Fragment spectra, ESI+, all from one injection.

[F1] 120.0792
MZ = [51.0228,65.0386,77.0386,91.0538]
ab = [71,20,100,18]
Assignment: The ion is C8H10N+. Class: Benzene and substituted derivatives. RT 90 s.

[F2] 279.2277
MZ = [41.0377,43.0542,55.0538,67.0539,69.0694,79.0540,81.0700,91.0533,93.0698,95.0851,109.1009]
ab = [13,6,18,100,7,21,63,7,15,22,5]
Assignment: Fragment formulas: 95.0851 C7H11+, 93.0698 C7H9+, 81.0700 C6H9+, 79.0540 C6H7+, 67.0539 C5H7+, 55.0538 C4H7+. Ion C16H32NaO2+; neutral C16H32O2, RDBE 1; structure open. RT 430 s.

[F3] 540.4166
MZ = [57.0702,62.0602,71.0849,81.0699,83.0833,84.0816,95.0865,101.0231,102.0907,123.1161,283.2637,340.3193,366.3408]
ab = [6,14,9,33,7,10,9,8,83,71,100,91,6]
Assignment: Ion C31H59NO4P+; neutral C31H58NO4P, RDBE 4; structure open. RT 496 s.

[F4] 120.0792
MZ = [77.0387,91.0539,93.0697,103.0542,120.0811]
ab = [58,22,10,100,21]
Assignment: The ion is C8H10N+. RT 91 s.

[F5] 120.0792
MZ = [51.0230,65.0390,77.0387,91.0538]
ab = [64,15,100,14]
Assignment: The ion is C8H10N+. Class: Benzene and substituted derivatives. RT 95 s.

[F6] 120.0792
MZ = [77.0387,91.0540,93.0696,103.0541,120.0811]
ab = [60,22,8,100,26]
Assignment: The ion is C8H10N+. RT 90 s.

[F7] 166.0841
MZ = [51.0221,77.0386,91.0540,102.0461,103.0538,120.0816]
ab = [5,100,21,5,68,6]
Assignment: The ion is C9H12NO2+. RT 100 s.

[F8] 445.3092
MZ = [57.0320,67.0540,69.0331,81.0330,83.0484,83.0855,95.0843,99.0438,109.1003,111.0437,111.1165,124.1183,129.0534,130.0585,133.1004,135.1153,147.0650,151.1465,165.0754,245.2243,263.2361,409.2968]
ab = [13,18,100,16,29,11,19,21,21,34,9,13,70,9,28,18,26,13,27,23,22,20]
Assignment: Main product ions: 111.0437 C6H7O2+, 69.0331 C4H5O+. [M+H]+ of C31H40O2: Menaquinone-4, CC(C)=CCCC(C)=CCCC(C)=CCCC(C)=CCC1=C(C)C(=O)c2ccccc2C1=O. RT 449 s.
Candidates for C31H40O2 [M+H]+, with the chance of each: Menaquinone-4, CC(C)=CCCC(C)=CCCC(C)=CCCC(C)=CCC1=C(C)C(=O)c2ccccc2C1=O, p=0.97; not listed, p=0.03

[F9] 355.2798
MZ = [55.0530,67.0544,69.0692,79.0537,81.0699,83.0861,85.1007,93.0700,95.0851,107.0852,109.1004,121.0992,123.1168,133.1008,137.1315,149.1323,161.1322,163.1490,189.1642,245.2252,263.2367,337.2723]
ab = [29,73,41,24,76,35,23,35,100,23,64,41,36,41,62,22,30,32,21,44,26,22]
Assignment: Formula C19H40O4 ([M+Na]+), rings plus double bonds: 0. No structure assigned. RT 498 s.

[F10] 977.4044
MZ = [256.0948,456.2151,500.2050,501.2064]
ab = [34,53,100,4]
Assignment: Unknown. RT 351 s.

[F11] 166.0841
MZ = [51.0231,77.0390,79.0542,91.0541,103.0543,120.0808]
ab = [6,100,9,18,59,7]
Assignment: The ion is C9H12NO2+. RT 95 s.

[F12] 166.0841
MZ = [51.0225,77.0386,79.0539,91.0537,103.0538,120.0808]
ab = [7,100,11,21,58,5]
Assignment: Fragments: 103.0538 C8H7+, 91.0537 C7H7+, 77.0386 C6H5+. The ion is C9H12NO2+. RT 96 s.

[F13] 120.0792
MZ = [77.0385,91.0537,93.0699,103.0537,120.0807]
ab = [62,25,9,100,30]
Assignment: The ion is C8H10N+. RT 96 s.

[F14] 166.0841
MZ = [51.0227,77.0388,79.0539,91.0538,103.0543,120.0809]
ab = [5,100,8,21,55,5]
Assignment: The ion is C9H12NO2+. RT 94 s.

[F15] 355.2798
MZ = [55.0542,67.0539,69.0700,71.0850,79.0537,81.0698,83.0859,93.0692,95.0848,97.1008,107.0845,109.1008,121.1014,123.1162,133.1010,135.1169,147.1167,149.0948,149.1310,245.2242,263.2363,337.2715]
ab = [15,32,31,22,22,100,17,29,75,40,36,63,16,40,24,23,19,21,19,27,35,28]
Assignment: Fragments: 109.1008 C8H13+, 95.0848 C7H11+, 81.0698 C6H9+. Level 4: C19H40O4 | [M+Na]+. RT 494 s.

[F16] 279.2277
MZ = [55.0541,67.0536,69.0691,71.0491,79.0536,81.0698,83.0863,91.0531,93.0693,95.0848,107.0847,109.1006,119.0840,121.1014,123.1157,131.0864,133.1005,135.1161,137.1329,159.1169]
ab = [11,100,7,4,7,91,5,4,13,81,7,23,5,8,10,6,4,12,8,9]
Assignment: Peaks explained: 109.1006 C8H13+, 95.0848 C7H11+, 81.0698 C6H9+, 67.0536 C5H7+. Best formula C16H32O2 as [M+Na]+; not identified further. RT 429 s.

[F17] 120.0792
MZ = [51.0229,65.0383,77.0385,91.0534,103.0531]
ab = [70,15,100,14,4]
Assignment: Fragment formulas: 91.0534 C7H7+, 77.0385 C6H5+, 65.0383 C5H5+, 51.0229 C4H3+. The ion is C8H10N+. Class: Benzene and substituted derivatives. RT 96 s.

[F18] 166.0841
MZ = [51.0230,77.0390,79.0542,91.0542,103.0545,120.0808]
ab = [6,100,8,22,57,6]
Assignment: The ion is C9H12NO2+. RT 89 s.

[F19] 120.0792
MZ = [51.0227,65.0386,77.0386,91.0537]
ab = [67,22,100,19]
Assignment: Main product ions: 77.0386 C6H5+, 65.0386 C5H5+, 51.0227 C4H3+. The ion is C8H10N+. Class: Benzene and substituted derivatives. RT 94 s.

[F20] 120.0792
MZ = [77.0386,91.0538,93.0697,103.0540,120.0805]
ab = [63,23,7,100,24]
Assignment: The ion is C8H10N+. RT 94 s.

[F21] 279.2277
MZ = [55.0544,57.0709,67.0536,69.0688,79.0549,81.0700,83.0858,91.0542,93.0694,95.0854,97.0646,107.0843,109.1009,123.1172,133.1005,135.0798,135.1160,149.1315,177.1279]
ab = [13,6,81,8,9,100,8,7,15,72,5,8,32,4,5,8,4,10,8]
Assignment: C16H32NaO2+ fits the precursor and fragments; [M+Na]+ of C16H32O2. Structure not assigned. RT 431 s.

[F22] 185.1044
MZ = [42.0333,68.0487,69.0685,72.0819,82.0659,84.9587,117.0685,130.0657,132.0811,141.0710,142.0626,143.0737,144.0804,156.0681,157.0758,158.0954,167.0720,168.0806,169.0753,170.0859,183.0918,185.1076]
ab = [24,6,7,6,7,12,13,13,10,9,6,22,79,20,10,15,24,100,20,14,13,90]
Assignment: The ion is C12H13N2+. RT 281 s.

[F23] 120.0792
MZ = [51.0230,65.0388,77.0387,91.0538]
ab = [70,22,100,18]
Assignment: The ion is C8H10N+. Class: Benzene and substituted derivatives. RT 92 s.

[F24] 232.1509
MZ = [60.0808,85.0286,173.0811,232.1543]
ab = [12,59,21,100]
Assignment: Assigned ions: 173.0811 C8H13O4+, 85.0286 C4H5O2+. The ion is C11H22NO4+. RT 113 s.

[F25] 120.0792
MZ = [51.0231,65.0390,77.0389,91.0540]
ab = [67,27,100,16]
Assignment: The ion is C8H10N+. Class: Benzene and substituted derivatives. RT 89 s.

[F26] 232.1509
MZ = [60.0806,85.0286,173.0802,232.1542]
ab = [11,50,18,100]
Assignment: The ion is C11H22NO4+. RT 114 s.

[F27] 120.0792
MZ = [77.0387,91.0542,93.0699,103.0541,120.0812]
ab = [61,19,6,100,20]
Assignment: The ion is C8H10N+. RT 95 s.

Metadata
Species: Penicillium atrosanguineum
MS platform: 6545 Q-TOF LC/MS
Preparation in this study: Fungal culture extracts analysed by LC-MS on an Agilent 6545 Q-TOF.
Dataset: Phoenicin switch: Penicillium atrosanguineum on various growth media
